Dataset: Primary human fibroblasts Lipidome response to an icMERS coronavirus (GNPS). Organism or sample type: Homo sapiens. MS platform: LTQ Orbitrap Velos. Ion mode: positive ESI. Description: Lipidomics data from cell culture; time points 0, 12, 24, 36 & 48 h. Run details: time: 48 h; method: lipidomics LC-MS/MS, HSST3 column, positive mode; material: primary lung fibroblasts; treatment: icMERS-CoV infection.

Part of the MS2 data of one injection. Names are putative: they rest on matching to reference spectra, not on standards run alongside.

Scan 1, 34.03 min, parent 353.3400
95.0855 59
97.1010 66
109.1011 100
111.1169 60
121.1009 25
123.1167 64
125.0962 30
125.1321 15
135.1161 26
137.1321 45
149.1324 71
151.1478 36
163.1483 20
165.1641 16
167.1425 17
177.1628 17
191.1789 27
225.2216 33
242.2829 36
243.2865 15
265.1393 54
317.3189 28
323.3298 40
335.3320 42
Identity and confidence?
Ion C23H45O2+, likely [M+H]+ of C23H44O2; structure open. Confidence 0.88.
Peak formulas, by exact mass: 95.0855 C7H11+; 97.1010 C7H13+; 109.1011 C8H13+; 111.1169 C8H15+; 121.1009 C9H13+; 123.1167 C9H15+; 125.0962 C8H13O+; 125.1321 C9H17+; 135.1161 C10H15+; 137.1321 C10H17+; 149.1324 C11H17+; 151.1478 C11H19+; 163.1483 C12H19+; 165.1641 C12H21+; 167.1425 C11H19O+; 177.1628 C13H21+; 191.1789 C14H23+; 225.2216 C15H29O+; 317.3189 C23H41+ loss of 2 H2O; 323.3298 C22H43O+ loss of CH2O; 335.3320 C23H43O+ loss of H2O

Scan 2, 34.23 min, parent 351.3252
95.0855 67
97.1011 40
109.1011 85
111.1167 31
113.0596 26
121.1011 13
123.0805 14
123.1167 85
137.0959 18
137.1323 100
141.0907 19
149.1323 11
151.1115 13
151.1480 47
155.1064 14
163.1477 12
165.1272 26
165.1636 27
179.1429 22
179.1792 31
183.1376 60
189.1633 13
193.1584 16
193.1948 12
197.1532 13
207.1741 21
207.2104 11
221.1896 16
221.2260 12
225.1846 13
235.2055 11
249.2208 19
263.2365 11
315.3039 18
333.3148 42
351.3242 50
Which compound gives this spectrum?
Composition C23H43O2+; not identified further. Confidence 0.98.
Peak formulas, by exact mass: 95.0855 C7H11+; 97.1011 C7H13+; 109.1011 C8H13+; 111.1167 C8H15+; 113.0596 C6H9O2+; 121.1011 C9H13+; 123.0805 C8H11O+; 123.1167 C9H15+; 137.0959 C9H13O+; 137.1323 C10H17+; 141.0907 C8H13O2+; 149.1323 C11H17+; 151.1115 C10H15O+; 151.1480 C11H19+; 155.1064 C9H15O2+; 163.1477 C12H19+; 165.1272 C11H17O+; 165.1636 C12H21+; 179.1429 C12H19O+; 179.1792 C13H23+; 183.1376 C11H19O2+; 189.1633 C14H21+; 193.1584 C13H21O+; 193.1948 C14H25+; 197.1532 C12H21O2+; 207.1741 C14H23O+; 207.2104 C15H27+; 221.1896 C15H25O+; 221.2260 C16H29+; 225.1846 C14H25O2+; 235.2055 C16H27O+; 249.2208 C17H29O+; 263.2365 C18H31O+ loss of C5H12O; 315.3039 C23H39+ loss of 2 H2O; 333.3148 C23H41O+ loss of H2O; 351.3242 C23H43O2+ precursor

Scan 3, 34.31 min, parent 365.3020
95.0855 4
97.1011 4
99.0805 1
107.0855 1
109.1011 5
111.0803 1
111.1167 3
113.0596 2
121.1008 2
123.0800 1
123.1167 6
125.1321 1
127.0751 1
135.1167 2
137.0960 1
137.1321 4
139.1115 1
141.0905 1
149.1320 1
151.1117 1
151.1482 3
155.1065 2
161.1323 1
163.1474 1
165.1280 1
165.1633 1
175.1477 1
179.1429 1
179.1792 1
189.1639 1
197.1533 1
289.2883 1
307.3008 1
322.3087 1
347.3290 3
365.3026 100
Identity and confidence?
Composition C23H41O3+; not identified further. Confidence 0.98.
Peak formulas, by exact mass: 95.0855 C7H11+; 97.1011 C7H13+; 99.0805 C6H11O+; 107.0855 C8H11+; 109.1011 C8H13+; 111.0803 C7H11O+; 111.1167 C8H15+; 113.0596 C6H9O2+; 121.1008 C9H13+; 123.0800 C8H11O+; 123.1167 C9H15+; 125.1321 C9H17+; 127.0751 C7H11O2+; 135.1167 C10H15+; 137.0960 C9H13O+; 137.1321 C10H17+; 139.1115 C9H15O+; 141.0905 C8H13O2+; 149.1320 C11H17+; 151.1117 C10H15O+; 151.1482 C11H19+; 155.1065 C9H15O2+; 161.1323 C12H17+; 163.1474 C12H19+; 165.1280 C11H17O+; 165.1633 C12H21+; 175.1477 C13H19+; 179.1429 C12H19O+; 179.1792 C13H23+; 189.1639 C14H21+; 197.1533 C12H21O2+; 289.2883 C21H37+ loss of C2H4O3; 307.3008 C21H39O+ loss of C2H2O2; 365.3026 C23H41O3+ precursor

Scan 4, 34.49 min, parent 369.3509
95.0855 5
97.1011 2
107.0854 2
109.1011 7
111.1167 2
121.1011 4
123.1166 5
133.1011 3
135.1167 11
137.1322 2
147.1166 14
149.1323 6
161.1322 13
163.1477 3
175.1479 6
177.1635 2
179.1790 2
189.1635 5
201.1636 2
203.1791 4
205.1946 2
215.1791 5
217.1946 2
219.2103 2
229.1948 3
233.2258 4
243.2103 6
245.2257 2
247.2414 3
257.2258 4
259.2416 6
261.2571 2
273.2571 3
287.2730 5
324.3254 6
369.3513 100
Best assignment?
Composition C27H45+; not identified further. Confidence 1.00.
Peak formulas, by exact mass: 95.0855 C7H11+; 97.1011 C7H13+; 107.0854 C8H11+; 109.1011 C8H13+; 111.1167 C8H15+; 121.1011 C9H13+; 123.1166 C9H15+; 133.1011 C10H13+; 135.1167 C10H15+; 137.1322 C10H17+; 147.1166 C11H15+; 149.1323 C11H17+; 161.1322 C12H17+; 163.1477 C12H19+; 175.1479 C13H19+; 177.1635 C13H21+; 179.1790 C13H23+; 189.1635 C14H21+; 201.1636 C15H21+; 203.1791 C15H23+; 205.1946 C15H25+; 215.1791 C16H23+; 217.1946 C16H25+; 219.2103 C16H27+; 229.1948 C17H25+; 233.2258 C17H29+; 243.2103 C18H27+; 245.2257 C18H29+; 247.2414 C18H31+; 257.2258 C19H29+; 259.2416 C19H31+; 261.2571 C19H33+; 273.2571 C20H33+ loss of C7H12; 287.2730 C21H35+ loss of C6H10; 369.3513 C27H45+ precursor

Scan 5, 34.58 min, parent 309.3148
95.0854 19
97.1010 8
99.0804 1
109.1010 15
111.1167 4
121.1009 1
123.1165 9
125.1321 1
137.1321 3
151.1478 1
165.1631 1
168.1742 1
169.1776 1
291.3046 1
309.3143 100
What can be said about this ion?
Composition C21H41O+; not identified further. Confidence 1.00.
Peak formulas, by exact mass: 95.0854 C7H11+; 97.1010 C7H13+; 99.0804 C6H11O+; 109.1010 C8H13+; 111.1167 C8H15+; 123.1165 C9H15+; 137.1321 C10H17+; 151.1478 C11H19+; 309.3143 C21H41O+ precursor

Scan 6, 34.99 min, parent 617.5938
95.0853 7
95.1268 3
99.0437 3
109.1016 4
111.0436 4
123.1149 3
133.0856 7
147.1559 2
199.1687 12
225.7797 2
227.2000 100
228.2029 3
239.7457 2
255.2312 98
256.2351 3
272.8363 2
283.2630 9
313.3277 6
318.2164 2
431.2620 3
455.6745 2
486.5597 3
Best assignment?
Composition C38H78N2NaO2+; not identified further. Another ion of the same compound would help confirm this. Confidence 0.95.
Peak formulas, by exact mass: 95.0853 C7H11+; 111.0436 C6H7O2+; 199.1687 C12H23O2+; 227.2000 C14H27O2+; 255.2312 C16H31O2+; 283.2630 C18H35O2+

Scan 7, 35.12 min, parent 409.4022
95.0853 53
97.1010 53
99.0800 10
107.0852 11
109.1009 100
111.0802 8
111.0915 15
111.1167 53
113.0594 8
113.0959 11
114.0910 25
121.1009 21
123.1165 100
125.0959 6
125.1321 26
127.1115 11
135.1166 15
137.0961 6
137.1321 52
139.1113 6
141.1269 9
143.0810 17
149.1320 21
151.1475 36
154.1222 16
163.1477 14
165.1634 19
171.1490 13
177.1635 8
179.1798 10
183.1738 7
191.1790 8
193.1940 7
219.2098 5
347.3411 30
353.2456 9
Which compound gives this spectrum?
Ion C27H53O2+, likely [M+H]+ of C27H52O2; structure open. Confidence 0.93.
Peak formulas, by exact mass: 95.0853 C7H11+; 97.1010 C7H13+; 99.0800 C6H11O+; 107.0852 C8H11+; 109.1009 C8H13+; 111.0802 C7H11O+; 111.1167 C8H15+; 113.0594 C6H9O2+; 113.0959 C7H13O+; 121.1009 C9H13+; 123.1165 C9H15+; 125.0959 C8H13O+; 125.1321 C9H17+; 127.1115 C8H15O+; 135.1166 C10H15+; 137.0961 C9H13O+; 137.1321 C10H17+; 139.1113 C9H15O+; 141.1269 C9H17O+; 149.1320 C11H17+; 151.1475 C11H19+; 163.1477 C12H19+; 165.1634 C12H21+; 177.1635 C13H21+; 179.1798 C13H23+; 183.1738 C12H23O+; 191.1790 C14H23+; 193.1940 C14H25+; 219.2098 C16H27+

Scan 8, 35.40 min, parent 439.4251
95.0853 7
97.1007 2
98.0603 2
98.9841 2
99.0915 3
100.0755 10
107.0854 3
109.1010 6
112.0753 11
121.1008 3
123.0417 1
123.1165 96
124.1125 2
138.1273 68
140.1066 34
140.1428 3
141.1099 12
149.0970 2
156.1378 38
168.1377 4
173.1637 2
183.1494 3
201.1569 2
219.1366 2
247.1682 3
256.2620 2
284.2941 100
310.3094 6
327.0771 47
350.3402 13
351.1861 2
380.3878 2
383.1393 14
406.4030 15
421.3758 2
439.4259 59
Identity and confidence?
Ion C27H55N2O2+, likely [M+H]+ of C27H54N2O2; structure open. Confidence 0.93.
Peak formulas, by exact mass: 95.0853 C7H11+; 100.0755 C5H10NO+; 109.1010 C8H13+; 112.0753 C6H10NO+; 123.1165 C9H15+; 138.1273 C9H16N+; 140.1066 C8H14NO+; 156.1378 C9H18NO+; 168.1377 C10H18NO+; 284.2941 C18H38NO+; 310.3094 C20H40NO+; 350.3402 C23H44NO+ loss of C4H11NO; 439.4259 C27H55N2O2+ precursor
Candidates for C27H54N2O2 [M+H]+, with the chance of each: CCCCCCCCCCCCCCCCCC(=O)NC1CC(C)(C)N(O)C(C)(C)C1 0.61; not listed 0.39

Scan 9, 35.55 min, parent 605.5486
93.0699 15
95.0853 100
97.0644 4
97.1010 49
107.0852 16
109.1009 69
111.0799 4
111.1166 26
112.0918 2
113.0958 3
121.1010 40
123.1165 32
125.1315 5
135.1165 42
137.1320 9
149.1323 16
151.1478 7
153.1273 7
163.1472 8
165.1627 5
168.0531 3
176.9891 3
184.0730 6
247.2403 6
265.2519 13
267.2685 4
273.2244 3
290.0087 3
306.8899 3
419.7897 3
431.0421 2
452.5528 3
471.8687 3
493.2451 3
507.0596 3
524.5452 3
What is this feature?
Composition C39H73O4+; not identified further. Confidence 1.00.
Peak formulas, by exact mass: 93.0699 C7H9+; 95.0853 C7H11+; 97.1010 C7H13+; 107.0852 C8H11+; 109.1009 C8H13+; 111.1166 C8H15+; 121.1010 C9H13+; 123.1165 C9H15+; 125.1315 C9H17+; 135.1165 C10H15+; 137.1320 C10H17+; 149.1323 C11H17+; 151.1478 C11H19+; 153.1273 C10H17O+; 163.1472 C12H19+; 165.1627 C12H21+; 247.2403 C18H31+; 265.2519 C18H33O+; 267.2685 C18H35O+

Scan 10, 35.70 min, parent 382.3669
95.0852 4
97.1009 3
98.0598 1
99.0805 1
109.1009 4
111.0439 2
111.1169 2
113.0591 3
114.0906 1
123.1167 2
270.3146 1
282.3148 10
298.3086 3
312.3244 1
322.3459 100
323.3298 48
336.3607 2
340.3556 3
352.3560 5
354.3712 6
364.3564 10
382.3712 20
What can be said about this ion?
Ion C24H48NO2+, likely [M+H]+ of C24H47NO2; structure open. Confidence 0.94.
Peak formulas, by exact mass: 282.3148 C19H40N+; 322.3459 C22H44N+ loss of C2H4O2; 323.3298 C22H43O+ loss of C2H5NO; 352.3560 C23H46NO+ loss of CH2O; 354.3712 C23H48NO+ loss of CO; 364.3564 C24H46NO+ loss of H2O; 382.3712 C24H48NO2+ precursor

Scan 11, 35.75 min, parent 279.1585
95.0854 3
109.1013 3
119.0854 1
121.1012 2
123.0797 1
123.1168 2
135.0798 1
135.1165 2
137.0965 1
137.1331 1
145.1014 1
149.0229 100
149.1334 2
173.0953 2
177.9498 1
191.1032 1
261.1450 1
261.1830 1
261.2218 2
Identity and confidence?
[M+H]+ of Dibutyl phthalate (C16H22O4); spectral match. CCCCOC(=O)c1ccccc1C(=O)OCCCC Regioisomers cannot be ruled out by MS2.
Peak formulas, by exact mass: 95.0854 C7H11+; 109.1013 C8H13+; 119.0854 C9H11+; 121.1012 C9H13+; 123.0797 C8H11O+; 123.1168 C9H15+; 135.1165 C10H15+; 137.0965 C9H13O+; 137.1331 C10H17+; 149.0229 C8H5O3+

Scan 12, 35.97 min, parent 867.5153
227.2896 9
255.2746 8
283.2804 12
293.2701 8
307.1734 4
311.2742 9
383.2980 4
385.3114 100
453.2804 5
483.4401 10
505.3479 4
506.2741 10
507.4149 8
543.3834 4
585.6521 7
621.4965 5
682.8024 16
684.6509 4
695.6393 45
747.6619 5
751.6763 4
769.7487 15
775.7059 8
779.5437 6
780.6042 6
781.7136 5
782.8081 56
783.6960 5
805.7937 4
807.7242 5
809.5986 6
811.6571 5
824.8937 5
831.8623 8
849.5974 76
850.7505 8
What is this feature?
No annotation.
